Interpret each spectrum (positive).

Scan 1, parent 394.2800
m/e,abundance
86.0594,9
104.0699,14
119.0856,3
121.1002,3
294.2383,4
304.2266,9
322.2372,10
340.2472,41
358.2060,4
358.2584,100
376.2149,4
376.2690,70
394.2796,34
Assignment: Ion C19H40NO7+, likely [M+H]+ of C19H39NO7; structure open. Estimated probability 0.94. Observed at 437 s.
Peaks:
- 86.0594: C4H8NO+
- 104.0699: C4H10NO2+
- 304.2266: C19H30NO2+
- 322.2372: C19H32NO3+
- 340.2472: C19H34NO4+
- 358.2584: C19H36NO5+
- 376.2690: C19H38NO6+
- 394.2796: C19H40NO7+ precursor

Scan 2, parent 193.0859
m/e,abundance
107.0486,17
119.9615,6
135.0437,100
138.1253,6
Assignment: The ion is C11H13O3+. Estimated probability 1.00. Observed at 446 s.
Peaks:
- 107.0486: C7H7O+
- 135.0437: C8H7O2+
Ranked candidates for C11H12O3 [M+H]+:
- Piperonyl acetone, CC(=O)CCc1ccc2c(c1)OCO2 17%
- none of these 83%

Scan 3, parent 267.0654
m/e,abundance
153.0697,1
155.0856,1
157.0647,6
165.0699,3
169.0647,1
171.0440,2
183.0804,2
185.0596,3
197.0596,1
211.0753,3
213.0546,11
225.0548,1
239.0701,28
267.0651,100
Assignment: Ion C16H11O4+, likely [M+H]+ of C16H10O4; structure open. Estimated probability 0.72. Observed at 446 s.
Peaks:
- 165.0699: C13H9+
- 171.0440: C11H7O2+
- 183.0804: C13H11O+
- 185.0596: C12H9O2+
- 211.0753: C14H11O2+
- 213.0546: C13H9O3+
- 239.0701: C15H11O3+
- 267.0651: C16H11O4+ precursor

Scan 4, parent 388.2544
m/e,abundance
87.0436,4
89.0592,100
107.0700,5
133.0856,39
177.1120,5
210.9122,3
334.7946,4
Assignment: C16H34O9, seen as [M+NH4]+; assigned to Octaethylene glycol, OCCOCCOCCOCCOCCOCCOCCOCCO. Estimated probability 0.91. Observed at 447 s.
Peaks:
- 87.0436: C4H7O2+
- 89.0592: C4H9O2+ (piece *CCOCCO)
- 107.0700: C4H11O3+ (piece *OCCOCCO)
- 133.0856: C6H13O3+ (piece *CCOCCOCCO)
- 177.1120: C8H17O4+ (piece *CCOCCOCCOCCO)
Ranked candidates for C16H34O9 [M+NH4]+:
- Octaethylene glycol, OCCOCCOCCOCCOCCOCCOCCOCCO 91%
- none of these 9%

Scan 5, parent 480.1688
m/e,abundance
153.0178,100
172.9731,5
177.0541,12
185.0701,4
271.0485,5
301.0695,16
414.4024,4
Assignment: Unassigned. Observed at 457 s.

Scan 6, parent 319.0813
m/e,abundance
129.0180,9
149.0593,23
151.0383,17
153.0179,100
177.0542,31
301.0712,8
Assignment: Ion C16H15O7+, likely [M+H]+ of C16H14O7; structure open. Estimated probability 0.97. Observed at 458 s.
Peaks:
- 129.0180: C5H5O4+
- 149.0593: C9H9O2+
- 151.0383: C8H7O3+
- 153.0179: C7H5O4+
- 177.0542: C10H9O3+

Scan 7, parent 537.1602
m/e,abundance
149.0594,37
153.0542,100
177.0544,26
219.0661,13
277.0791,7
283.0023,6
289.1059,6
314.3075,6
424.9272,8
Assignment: Ion C25H29O13+, likely [M+H]+ of C25H28O13; structure open. Estimated probability 0.91. Observed at 459 s.
Peaks:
- 149.0594: C9H9O2+
- 153.0542: C8H9O3+
- 177.0544: C10H9O3+
- 289.1059: C16H17O5+

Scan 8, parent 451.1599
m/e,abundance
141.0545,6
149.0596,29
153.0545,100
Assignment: The ion is C22H27O10+. Estimated probability 0.99. Observed at 463 s.
Peaks:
- 141.0545: C7H9O3+
- 149.0596: C9H9O2+
- 153.0545: C8H9O3+

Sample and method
Species: Sorghum bicolor
Mass spectrometer: Orbitrap Fusion
Method: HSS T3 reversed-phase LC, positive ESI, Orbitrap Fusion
Strain: accession PI56
Material: root
Dataset: Sorghum Root Metabolomics
